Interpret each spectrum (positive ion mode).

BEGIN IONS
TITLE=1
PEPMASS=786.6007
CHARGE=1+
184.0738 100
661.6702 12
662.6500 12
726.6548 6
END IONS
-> phosphatidylcholine; PC 36:2; C44H84NO8P; [M+H]+. tR 1306 s.
Peak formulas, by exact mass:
- 184.0738 C5H15NO4P+

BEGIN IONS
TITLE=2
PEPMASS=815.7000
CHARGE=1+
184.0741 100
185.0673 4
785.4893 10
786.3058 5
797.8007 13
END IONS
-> SM 42:1;O2, C47H95N2O6P, [M+H]+; sphingomyelin by its class-specific fragments. Only the total of carbons and double bonds is known. tR 1427 s.
Peak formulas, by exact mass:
- 184.0741 C5H15NO4P+

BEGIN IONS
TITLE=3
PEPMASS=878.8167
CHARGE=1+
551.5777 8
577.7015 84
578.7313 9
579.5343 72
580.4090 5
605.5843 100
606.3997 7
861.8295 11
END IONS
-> Tentative composition C55H108NO6+. tR 1722 s.
Peak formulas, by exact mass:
- 551.5777 C37H75O2+
- 579.5343 C37H71O4+
- 605.5843 C40H77O3+

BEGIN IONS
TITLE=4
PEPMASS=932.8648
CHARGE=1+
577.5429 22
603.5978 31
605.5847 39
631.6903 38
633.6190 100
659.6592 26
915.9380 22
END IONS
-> Composition C59H114NO6+; not identified further. tR 1763 s.
Peak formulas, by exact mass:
- 605.5847 C40H77O3+
- 633.6190 C42H81O3+

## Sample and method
Instrument: LTQ Velos ETD
Study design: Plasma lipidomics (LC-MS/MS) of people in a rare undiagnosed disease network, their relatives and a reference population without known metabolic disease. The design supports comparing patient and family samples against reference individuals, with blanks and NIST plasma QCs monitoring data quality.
Run type: pooled QC
Method: LC-MS/MS lipidomics positive mode
Title: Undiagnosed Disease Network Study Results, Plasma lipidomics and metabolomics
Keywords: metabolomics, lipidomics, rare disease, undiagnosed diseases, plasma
